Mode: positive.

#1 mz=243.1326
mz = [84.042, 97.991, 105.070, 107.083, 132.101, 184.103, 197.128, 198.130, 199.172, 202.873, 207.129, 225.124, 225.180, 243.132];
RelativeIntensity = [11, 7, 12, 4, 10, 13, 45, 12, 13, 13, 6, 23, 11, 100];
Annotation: C11H19N2O4+; most likely C11H18N2O4 as [M+H]+. No structure assigned. Confidence 0.94. RT 140 s.
Possible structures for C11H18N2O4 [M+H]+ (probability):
  Pyroglutamylleucine, CC(C)CC(NC(=O)C1CCC(=O)N1)C(=O)O 46%
  PyroglutamylIsoleucine, CCC(C)C(NC(=O)C1CCC(=O)N1)C(=O)O 10%
  2-[(5-oxopyrrolidine-2-carbonyl)amino]hexanoic acid, CCCCC(NC(=O)C1CCC(=O)N1)C(=O)O 3%
  something else 41%
Peak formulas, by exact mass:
  243.132 = C11H19N2O4+ precursor
  225.124 = C11H17N2O3+ (H2O lost)
  197.128 = C10H17N2O2+ (CH2O2 lost)
  132.101 = C6H14NO2+
  105.070 = C8H9+

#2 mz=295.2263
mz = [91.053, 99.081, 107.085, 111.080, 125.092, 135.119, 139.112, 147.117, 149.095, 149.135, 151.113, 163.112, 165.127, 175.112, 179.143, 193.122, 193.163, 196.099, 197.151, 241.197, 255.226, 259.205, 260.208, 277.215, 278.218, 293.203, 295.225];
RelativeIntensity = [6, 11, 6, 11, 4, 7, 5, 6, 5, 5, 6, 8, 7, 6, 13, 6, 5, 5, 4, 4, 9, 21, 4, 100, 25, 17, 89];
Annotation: C18H31O3+; most likely C18H30O3 as [M+H]+. No structure assigned. Confidence 0.84. RT 363 s.
Peak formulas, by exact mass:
  295.225 = C18H31O3+ precursor
  277.215 = C18H29O2+ (H2O lost)
  259.205 = C18H27O+ (2 H2O lost)
  241.197 = C18H25+ (3 H2O lost)
  193.122 = C12H17O2+
  179.143 = C12H19O+
  165.127 = C11H17O+
  163.112 = C11H15O+
  151.113 = C10H15O+
  149.095 = C10H13O+
  147.117 = C11H15+
  139.112 = C9H15O+
  111.080 = C7H11O+
  107.085 = C8H11+
  99.081 = C6H11O+
  91.053 = C7H7+

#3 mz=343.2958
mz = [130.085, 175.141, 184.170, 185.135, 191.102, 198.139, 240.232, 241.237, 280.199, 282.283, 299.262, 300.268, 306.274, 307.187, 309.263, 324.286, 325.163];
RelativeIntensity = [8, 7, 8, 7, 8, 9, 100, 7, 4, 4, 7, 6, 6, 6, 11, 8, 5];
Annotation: The ion is C19H39N2O3+. Confidence 0.92. RT 288 s.
Peak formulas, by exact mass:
  240.232 = C15H30NO+
  184.170 = C11H22NO+
  130.085 = C6H12NO2+

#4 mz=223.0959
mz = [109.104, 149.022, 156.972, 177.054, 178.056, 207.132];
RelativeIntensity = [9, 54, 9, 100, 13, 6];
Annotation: Diethyl phthalate, CCOC(=O)c1ccccc1C(=O)OCC; C12H14O4, [M+H]+. No standard was run. Confidence 0.95. RT 282 s.
Possible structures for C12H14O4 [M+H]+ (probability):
  Diethyl phthalate, CCOC(=O)c1ccccc1C(=O)OCC 95%
  something else 5%
Peak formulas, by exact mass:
  177.054 = C10H9O3+ (C2H6O lost)
  149.022 = C8H5O3+ (C4H10O lost)

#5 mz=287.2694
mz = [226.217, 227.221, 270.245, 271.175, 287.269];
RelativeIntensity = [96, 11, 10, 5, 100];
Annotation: C16H35N2O2+; most likely C16H34N2O2 as [M+H]+. No structure assigned. Confidence 0.99. RT 272 s.
Possible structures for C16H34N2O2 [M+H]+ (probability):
  N-[2-(2-hydroxyethylamino)ethyl]dodecanamide, CCCCCCCCCCCC(=O)NCCNCCO 47%
  N-(2-aminoethyl)-N-(2-hydroxyethyl)dodecanamide, CCCCCCCCCCCC(=O)N(CCN)CCO 5%
  something else 48%
Peak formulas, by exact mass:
  287.269 = C16H35N2O2+ precursor
  270.245 = C16H32NO2+ (NH3 lost)
  226.217 = C14H28NO+ (C2H7NO lost)

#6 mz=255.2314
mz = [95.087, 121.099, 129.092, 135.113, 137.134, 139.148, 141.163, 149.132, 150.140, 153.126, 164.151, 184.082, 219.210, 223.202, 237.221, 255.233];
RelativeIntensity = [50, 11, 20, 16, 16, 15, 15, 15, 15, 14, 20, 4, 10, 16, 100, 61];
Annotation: C16H31O2+; most likely C16H30O2 as [M+H]+. No structure assigned. Confidence 0.94. RT 49 s.
Peak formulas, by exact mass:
  255.233 = C16H31O2+ precursor
  237.221 = C16H29O+ (H2O lost)
  219.210 = C16H27+ (2 H2O lost)
  141.163 = C10H21+
  139.148 = C10H19+
  137.134 = C10H17+
  129.092 = C7H13O2+

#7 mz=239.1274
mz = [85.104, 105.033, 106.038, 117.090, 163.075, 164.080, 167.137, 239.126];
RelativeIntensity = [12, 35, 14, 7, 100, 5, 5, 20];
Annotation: C13H19O4+; most likely C13H18O4 as [M+H]+. No structure assigned. Confidence 0.99. RT 243 s.
Possible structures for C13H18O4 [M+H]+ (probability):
  1-(2-hydroxypropoxy)propan-2-yl benzoate, CC(O)COCC(C)OC(=O)c1ccccc1 30%
  3-(3-hydroxypropoxy)propyl benzoate, O=C(OCCCOCCCO)c1ccccc1 12%
  2-(2-hydroxypropoxy)propyl benzoate, CC(O)COC(C)COC(=O)c1ccccc1 6%
  1-(1-hydroxypropan-2-yloxy)propan-2-yl benzoate, CC(CO)OCC(C)OC(=O)c1ccccc1 6%
  2-(1-hydroxypropan-2-yloxy)propyl benzoate, CC(CO)OC(C)COC(=O)c1ccccc1 3%
  something else 43%
Peak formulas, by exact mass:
  239.126 = C13H19O4+ precursor
  163.075 = C10H11O2+ (C3H8O2 lost)
  117.090 = C6H13O2+
  105.033 = C7H5O+

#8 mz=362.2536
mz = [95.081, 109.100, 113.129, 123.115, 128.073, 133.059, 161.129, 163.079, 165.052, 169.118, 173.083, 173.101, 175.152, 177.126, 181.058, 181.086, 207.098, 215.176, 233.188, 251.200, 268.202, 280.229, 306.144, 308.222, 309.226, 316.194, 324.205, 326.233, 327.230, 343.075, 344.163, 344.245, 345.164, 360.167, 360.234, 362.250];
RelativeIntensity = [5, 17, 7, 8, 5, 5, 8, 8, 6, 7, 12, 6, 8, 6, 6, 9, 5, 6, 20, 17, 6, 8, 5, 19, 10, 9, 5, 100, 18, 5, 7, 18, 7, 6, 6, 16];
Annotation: C18H36NO6+; most likely C18H35NO6 as [M+H]+. No structure assigned. Confidence 0.92. RT 197 s.
Possible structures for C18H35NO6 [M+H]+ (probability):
  O=C(O)CNC(=O)CCCCCCCC(O)C(O)CCCCCCO (in silico) 17%
  something else 83%
Peak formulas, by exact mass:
  362.250 = C18H36NO6+ precursor
  344.245 = C18H34NO5+ (H2O lost)
  326.233 = C18H32NO4+ (2 H2O lost)
  309.226 = C15H33O6+ (C3H3N lost)
  308.222 = C18H30NO3+ (3 H2O lost)
  280.229 = C17H30NO2+ (CH6O4 lost)
  251.200 = C16H27O2+
  233.188 = C16H25O+
  181.086 = C10H13O3+
  177.126 = C12H17O+

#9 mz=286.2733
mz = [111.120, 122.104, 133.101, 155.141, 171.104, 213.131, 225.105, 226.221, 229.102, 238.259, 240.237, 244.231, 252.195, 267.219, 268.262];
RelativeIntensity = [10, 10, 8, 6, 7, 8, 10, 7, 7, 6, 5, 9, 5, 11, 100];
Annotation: C17H36NO2+; most likely C17H35NO2 as [M+H]+. No structure assigned. Confidence 0.91. RT 320 s.
Peak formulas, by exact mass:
  268.262 = C17H34NO+ (H2O lost)
  133.101 = C10H13+

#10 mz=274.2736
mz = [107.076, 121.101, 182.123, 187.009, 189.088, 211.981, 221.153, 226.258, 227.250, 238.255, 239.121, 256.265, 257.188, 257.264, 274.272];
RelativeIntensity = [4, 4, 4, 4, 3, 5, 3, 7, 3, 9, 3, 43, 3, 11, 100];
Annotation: C16H36NO2+; most likely C16H35NO2 as [M+H]+. No structure assigned. Confidence 0.91. RT 309 s.
Peak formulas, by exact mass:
  274.272 = C16H36NO2+ precursor
  256.265 = C16H34NO+ (H2O lost)
  121.101 = C9H13+

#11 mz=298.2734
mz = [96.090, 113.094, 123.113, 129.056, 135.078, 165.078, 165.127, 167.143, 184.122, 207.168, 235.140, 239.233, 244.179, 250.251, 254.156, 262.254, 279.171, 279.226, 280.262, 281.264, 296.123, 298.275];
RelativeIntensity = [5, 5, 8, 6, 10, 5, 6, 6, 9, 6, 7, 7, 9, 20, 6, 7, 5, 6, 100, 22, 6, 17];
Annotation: C18H36NO2+; most likely C18H35NO2 as [M+H]+. No structure assigned. Confidence 0.95. RT 313 s.
Peak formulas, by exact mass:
  298.275 = C18H36NO2+ precursor
  280.262 = C18H34NO+ (H2O lost)
  262.254 = C18H32N+ (2 H2O lost)
  250.251 = C17H32N+ (CH4O2 lost)
  167.143 = C11H19O+

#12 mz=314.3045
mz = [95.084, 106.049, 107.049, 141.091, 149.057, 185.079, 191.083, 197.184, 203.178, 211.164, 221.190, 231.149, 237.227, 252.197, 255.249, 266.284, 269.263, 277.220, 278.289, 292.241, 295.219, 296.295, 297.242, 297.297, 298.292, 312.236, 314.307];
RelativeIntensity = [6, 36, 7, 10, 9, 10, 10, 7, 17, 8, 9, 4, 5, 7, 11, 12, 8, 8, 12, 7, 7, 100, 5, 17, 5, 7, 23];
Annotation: C19H40NO2+; most likely C19H39NO2 as [M+H]+. No structure assigned. Confidence 0.91. RT 349 s.
Peak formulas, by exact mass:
  314.307 = C19H40NO2+ precursor
  296.295 = C19H38NO+ (H2O lost)
  266.284 = C18H36N+ (CH4O2 lost)
  141.091 = C8H13O2+
  95.084 = C7H11+

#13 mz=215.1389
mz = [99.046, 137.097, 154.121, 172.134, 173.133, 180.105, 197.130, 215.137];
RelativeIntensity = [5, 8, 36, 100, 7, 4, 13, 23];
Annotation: The ion is C10H19N2O3+. Confidence 1.00. RT 155 s.
Peak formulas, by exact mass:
  215.137 = C10H19N2O3+ precursor
  172.134 = C9H18NO2+ (HNCO lost)
  154.121 = C9H16NO+ (CH3NO2 lost)
  137.097 = C9H13O+ (CH6N2O2 lost)

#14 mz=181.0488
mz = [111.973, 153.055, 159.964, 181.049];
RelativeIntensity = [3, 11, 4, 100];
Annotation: C9H9O4+; most likely C9H8O4 as [M+H]+. No structure assigned. Confidence 0.91. RT 173 s.
Possible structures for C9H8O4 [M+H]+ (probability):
  3-(3-oxopent-4-enyl)furan-2,5-dione, C=CC(=O)CCC1=CC(=O)OC1=O 10%
  COc1cc2c(cc1C=O)OCO2 4%
  something else 86%
Peak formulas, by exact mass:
  181.049 = C9H9O4+ precursor
  153.055 = C8H9O3+ (CO lost)

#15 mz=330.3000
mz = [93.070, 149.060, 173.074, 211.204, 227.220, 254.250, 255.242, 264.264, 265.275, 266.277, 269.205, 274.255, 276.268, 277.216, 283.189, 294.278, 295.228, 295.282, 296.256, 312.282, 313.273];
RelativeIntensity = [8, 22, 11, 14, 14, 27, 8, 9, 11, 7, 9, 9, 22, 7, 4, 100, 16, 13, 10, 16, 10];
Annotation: The ion is C19H40NO3+. Confidence 0.96. RT 309 s.
Possible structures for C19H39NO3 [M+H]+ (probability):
  Penaresidin A, CCC(C)C(O)CCCCCCCCCCC1NC(CO)C1O 11%
  CCC(C)CC(O)CCCCCCCCCC1NC(CO)C1O 4%
  something else 85%
Peak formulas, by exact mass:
  313.273 = C19H37O3+ (NH3 lost)
  296.256 = C18H34NO2+ (CH6O lost)
  294.278 = C19H36NO+ (2 H2O lost)
  276.268 = C19H34N+ (3 H2O lost)
  211.204 = C14H27O+
  93.070 = C7H9+

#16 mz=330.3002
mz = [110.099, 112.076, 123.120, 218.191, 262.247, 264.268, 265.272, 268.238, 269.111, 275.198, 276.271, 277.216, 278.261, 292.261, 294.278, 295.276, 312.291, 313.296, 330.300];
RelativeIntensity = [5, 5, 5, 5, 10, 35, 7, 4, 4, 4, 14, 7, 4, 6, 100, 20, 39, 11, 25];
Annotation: C19H40NO3+; most likely C19H39NO3 as [M+H]+. No structure assigned. Confidence 0.93. RT 307 s.
Peak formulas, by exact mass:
  330.300 = C19H40NO3+ precursor
  312.291 = C19H38NO2+ (H2O lost)
  294.278 = C19H36NO+ (2 H2O lost)
  264.268 = C18H34N+ (CH6O3 lost)
  112.076 = C6H10NO+

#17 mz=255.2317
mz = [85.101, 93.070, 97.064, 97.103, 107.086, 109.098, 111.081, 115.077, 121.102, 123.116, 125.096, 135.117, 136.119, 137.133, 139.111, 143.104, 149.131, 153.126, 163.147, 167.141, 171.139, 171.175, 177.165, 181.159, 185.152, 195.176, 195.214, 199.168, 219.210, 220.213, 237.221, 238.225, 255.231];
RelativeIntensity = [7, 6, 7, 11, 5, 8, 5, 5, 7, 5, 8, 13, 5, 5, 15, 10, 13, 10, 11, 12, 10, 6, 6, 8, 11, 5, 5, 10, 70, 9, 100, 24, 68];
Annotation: The ion is C16H31O2+. Confidence 1.00. RT 365 s.
Peak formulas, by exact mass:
  255.231 = C16H31O2+ precursor
  237.221 = C16H29O+ (H2O lost)
  219.210 = C16H27+ (2 H2O lost)
  199.168 = C12H23O2+ (C4H8 lost)
  195.176 = C13H23O+ (C3H8O lost)
  185.152 = C11H21O2+ (C5H10 lost)
  181.159 = C12H21O+ (C4H10O lost)
  177.165 = C13H21+ (C3H10O2 lost)
  171.175 = C11H23O+ (C5H8O lost)
  171.139 = C10H19O2+ (C6H12 lost)
  153.126 = C10H17O+
  139.111 = C9H15O+
  137.133 = C10H17+
  135.117 = C10H15+
  125.096 = C8H13O+
  123.116 = C9H15+
  121.102 = C9H13+
  111.081 = C7H11O+
  107.086 = C8H11+
  97.064 = C6H9O+
  93.070 = C7H9+
  85.101 = C6H13+

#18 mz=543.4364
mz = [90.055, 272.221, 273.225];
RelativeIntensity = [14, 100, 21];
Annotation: The ion is C30H59N2O6+. Confidence 0.99. RT 345 s.
Peak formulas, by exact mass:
  272.221 = C15H30NO3+
  90.055 = C3H8NO2+

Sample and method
Sample origin: Homo sapiens
Acquired on: maXis
Study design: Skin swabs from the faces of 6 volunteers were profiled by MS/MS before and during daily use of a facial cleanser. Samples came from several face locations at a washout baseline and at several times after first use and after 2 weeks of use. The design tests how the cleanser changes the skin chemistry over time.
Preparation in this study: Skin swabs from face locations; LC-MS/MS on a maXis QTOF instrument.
Sample: treatment: Colgate facial cleanser; material: facial skin swab; time: day 14, 88 hours after use
Dataset: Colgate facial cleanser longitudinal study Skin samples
Keywords: Facial cleanser, skin, temporal
Accession: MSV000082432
